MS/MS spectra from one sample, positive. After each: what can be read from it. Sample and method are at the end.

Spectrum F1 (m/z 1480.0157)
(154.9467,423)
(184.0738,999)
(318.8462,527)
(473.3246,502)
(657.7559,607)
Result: Unknown. It comes off at 607 s. Energy setting: 30.

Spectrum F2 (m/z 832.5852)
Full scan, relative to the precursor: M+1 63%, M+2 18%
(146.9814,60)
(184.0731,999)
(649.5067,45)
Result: Ion C48H83NO8P+, likely [M+H]+ of C48H82NO8P; structure open. It comes off at 617 s. Energy setting: 30.

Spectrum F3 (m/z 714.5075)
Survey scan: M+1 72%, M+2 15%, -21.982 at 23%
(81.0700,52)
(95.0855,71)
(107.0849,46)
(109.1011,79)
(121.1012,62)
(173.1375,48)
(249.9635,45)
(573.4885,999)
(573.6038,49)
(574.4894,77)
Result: Main product ions: 573.4885 C37H65O4+, 109.1011 C8H13+, 95.0855 C7H11+. Lipid: PE 34:3 (C39H72NO8P, [M+H]+). It comes off at 608 s. Energy setting: 30.

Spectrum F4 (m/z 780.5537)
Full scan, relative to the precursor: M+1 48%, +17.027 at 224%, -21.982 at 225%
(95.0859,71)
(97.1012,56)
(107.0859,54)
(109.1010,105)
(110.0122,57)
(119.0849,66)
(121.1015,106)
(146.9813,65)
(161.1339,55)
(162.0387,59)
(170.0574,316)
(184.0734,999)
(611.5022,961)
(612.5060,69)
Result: Main product ions: 611.5022 C40H67O4+, 184.0734 C5H15NO4P+. [M+H]+ of PC 36:5, C44H78NO8P. It comes off at 610 s. Energy setting: 30.

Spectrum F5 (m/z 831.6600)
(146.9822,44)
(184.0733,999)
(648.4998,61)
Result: Not annotated. It comes off at 607 s. Energy setting: 30.

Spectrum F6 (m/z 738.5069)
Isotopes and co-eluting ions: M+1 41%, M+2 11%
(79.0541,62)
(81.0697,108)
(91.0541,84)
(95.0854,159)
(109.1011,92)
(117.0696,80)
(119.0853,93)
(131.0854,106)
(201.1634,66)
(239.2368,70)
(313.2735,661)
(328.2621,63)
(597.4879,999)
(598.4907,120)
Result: Fragments: 597.4879 C39H65O4+, 313.2735 C19H37O3+, 95.0854 C7H11+, 81.0697 C6H9+. Level 3: PE 36:5 | C41H72NO8P | [M+H]+. It comes off at 609 s. Energy setting: 30.

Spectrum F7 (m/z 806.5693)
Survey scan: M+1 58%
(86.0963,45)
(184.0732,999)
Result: Main product ions: 184.0732 C5H15NO4P+, 86.0963 C5H12N+. [M+H]+ of PC 38:6, C46H80NO8P. It comes off at 611 s. Energy setting: 30.

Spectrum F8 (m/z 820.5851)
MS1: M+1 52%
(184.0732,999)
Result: Ion C47H83NO8P+, likely [M+H]+ of C47H82NO8P; structure open. Class: Glycerophospholipids. It comes off at 612 s. Energy setting: 30.

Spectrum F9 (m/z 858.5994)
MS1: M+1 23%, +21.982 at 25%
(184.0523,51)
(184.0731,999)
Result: Fragments are those of a phosphatidylcholine. Mass fits PC 42:8, C50H84NO8P, as [M+H]+. It comes off at 616 s. Energy setting: 30.

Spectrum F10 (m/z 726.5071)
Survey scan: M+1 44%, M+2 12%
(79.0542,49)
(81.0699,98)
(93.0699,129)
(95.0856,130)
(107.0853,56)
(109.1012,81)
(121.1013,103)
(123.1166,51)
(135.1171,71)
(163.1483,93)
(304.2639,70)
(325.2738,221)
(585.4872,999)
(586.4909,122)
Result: Assigned ions: 585.4872 C38H65O4+, 325.2738 C20H37O3+, 95.0856 C7H11+, 93.0699 C7H9+. PE 35:4, C40H72NO8P, [M+H]+; phosphatidylethanolamine by its class-specific fragments. Sum composition; the individual chains are not resolved. It comes off at 606 s. Energy setting: 30.

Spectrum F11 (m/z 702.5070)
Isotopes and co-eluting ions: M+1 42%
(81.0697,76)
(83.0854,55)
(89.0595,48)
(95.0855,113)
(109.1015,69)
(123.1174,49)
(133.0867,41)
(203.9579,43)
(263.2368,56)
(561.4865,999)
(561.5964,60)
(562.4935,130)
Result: Fragments: 562.4935 C32H69NO4P+, 561.4865 C36H65O4+, 95.0855 C7H11+. Lipid: PE 33:2 (C38H72NO8P, [M+H]+). It comes off at 616 s. Energy setting: 30.

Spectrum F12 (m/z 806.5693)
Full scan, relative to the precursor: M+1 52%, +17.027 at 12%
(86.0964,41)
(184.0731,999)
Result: Main product ions: 184.0731 C5H15NO4P+, 86.0964 C5H12N+. [M+H]+ of PC 38:6, C46H80NO8P. It comes off at 617 s. Energy setting: 30.

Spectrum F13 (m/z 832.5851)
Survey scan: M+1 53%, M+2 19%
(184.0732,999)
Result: Level 3: PC 40:7 | C48H82NO8P | [M+H]+. It comes off at 611 s. Energy setting: 30.

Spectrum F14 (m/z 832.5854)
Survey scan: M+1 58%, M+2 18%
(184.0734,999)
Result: Ion C48H83NO8P+, likely [M+H]+ of C48H82NO8P; structure open. Class: Glycerophospholipids. It comes off at 605 s. Energy setting: 30.

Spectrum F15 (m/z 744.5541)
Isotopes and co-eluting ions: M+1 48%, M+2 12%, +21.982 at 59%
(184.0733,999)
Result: Ion C41H79NO8P+, likely [M+H]+ of C41H78NO8P; structure open. It comes off at 615 s. Energy setting: 30.

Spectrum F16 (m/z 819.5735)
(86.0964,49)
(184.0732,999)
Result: Not annotated. It comes off at 616 s. Energy setting: 30.

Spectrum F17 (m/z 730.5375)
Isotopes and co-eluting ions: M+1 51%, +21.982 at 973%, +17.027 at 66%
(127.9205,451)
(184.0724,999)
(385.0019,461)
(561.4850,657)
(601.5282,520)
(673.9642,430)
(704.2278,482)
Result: phosphatidylcholine; PC 32:2; C40H76NO8P; [M+H]+. Sum composition; the individual chains are not resolved. It comes off at 616 s. Energy setting: 30.

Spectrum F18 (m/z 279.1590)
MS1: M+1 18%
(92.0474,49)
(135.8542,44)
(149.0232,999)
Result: Composition C16H23O4+; not identified further. Class: Benzene and substituted derivatives. It comes off at 613 s. Energy setting: 30.
Ranked candidates for C16H22O4 [M+H]+: Diisobutyl phthalate, CC(C)COC(=O)c1ccccc1C(=O)OCC(C)C (0.19); Dibutyl phthalate, CCCCOC(=O)c1ccccc1C(=O)OCCCC (0.05); Octyl hydrogen phthalate, CCCCCCCCOC(=O)c1ccccc1C(=O)O (0.04); none of these (0.72)

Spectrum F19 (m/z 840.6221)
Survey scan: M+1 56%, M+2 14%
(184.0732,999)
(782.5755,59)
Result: Unknown. It comes off at 606 s. Energy setting: 30.

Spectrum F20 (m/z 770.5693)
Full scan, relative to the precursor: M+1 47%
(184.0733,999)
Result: Ion C43H81NO8P+, likely [M+H]+ of C43H80NO8P; structure open. It comes off at 608 s. Energy setting: 30.

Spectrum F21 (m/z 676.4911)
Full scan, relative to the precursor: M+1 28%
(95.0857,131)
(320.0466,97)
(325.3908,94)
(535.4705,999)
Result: Peaks explained: 535.4705 C34H63O4+, 95.0857 C7H11+. Composition C36H71NO8P+; not identified further. Class: Glycerophospholipids. It comes off at 607 s. Energy setting: 30.

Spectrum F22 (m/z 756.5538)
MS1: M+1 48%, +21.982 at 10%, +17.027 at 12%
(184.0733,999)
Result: Ion C42H79NO8P+, likely [M+H]+ of C42H78NO8P; structure open. Class: Glycerophospholipids. It comes off at 609 s. Energy setting: 30.

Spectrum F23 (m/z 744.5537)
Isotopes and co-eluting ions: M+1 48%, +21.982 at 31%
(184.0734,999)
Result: Ion C41H79NO8P+, likely [M+H]+ of C41H78NO8P; structure open. It comes off at 609 s. Energy setting: 30.

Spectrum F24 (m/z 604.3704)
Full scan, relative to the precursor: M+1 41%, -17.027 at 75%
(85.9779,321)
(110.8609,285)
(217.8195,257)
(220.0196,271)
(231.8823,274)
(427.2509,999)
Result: No confident match or formula. It comes off at 606 s. Energy setting: 30.

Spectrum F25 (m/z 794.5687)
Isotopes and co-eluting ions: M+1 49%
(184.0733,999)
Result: Ion C45H81NO8P+, likely [M+H]+ of C45H80NO8P; structure open. Class: Glycerophospholipids. It comes off at 606 s. Energy setting: 30.

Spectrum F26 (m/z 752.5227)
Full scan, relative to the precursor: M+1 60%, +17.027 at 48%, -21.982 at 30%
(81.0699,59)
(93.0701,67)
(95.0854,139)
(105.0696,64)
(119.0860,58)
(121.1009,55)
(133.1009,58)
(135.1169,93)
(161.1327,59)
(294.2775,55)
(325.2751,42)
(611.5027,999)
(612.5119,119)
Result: Fragment formulas: 612.5119 C36H71NO4P+, 611.5027 C40H67O4+, 135.1169 C10H15+, 95.0854 C7H11+. Lipid: PE 37:5 (C42H74NO8P, [M+H]+). It comes off at 614 s. Energy setting: 30.

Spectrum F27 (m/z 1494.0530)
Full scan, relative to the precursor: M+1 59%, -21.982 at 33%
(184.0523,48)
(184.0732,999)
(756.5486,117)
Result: No annotation. It comes off at 604 s. Energy setting: 30.

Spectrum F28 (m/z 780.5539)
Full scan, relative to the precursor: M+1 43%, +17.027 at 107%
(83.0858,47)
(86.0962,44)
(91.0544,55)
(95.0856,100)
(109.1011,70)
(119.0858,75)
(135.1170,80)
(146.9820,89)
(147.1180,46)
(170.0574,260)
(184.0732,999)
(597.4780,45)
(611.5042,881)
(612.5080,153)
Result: Peaks explained: 611.5042 C40H67O4+, 184.0732 C5H15NO4P+, 170.0574 C4H13NO4P+, 95.0856 C7H11+. [M+H]+ of PC 36:5, C44H78NO8P. It comes off at 604 s. Energy setting: 30.

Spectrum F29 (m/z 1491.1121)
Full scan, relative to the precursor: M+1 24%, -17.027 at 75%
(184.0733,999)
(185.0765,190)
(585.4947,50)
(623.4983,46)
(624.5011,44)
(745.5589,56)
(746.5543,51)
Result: Unknown. It comes off at 605 s. Energy setting: 30.

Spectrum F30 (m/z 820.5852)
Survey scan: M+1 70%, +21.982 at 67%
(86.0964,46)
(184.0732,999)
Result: Main product ions: 184.0732 C5H15NO4P+, 86.0964 C5H12N+. Composition C47H83NO8P+; not identified further. Class: Glycerophospholipids. It comes off at 607 s. Energy setting: 30.

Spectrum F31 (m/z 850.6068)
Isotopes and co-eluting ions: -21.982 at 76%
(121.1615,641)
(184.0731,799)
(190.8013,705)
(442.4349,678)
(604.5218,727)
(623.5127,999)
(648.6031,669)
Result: Unknown. It comes off at 604 s. Energy setting: 30.

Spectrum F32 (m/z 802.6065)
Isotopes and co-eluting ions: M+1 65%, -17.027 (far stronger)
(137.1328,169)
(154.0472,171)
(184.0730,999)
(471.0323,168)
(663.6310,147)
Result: Unassigned. It comes off at 611 s. Energy setting: 30.

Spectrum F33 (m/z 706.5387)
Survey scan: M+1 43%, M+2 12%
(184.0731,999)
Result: Lipid: PC 30:0 (C38H76NO8P, [M+H]+). It comes off at 606 s. Energy setting: 30.

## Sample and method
Species: Caenorhabditis elegans
Mass spectrometer: Thermo Orbitrap ID-X Tribrid
Study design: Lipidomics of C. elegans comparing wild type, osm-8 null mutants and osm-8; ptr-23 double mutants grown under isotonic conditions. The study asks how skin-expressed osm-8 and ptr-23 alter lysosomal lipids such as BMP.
Run details: genotype: wild type; material: whole worms (day 1 adults); method: positive mode lipidomics, C18; medium: NGM plates with OP50, 51 mM NaCl; time: day 1 adult
Study: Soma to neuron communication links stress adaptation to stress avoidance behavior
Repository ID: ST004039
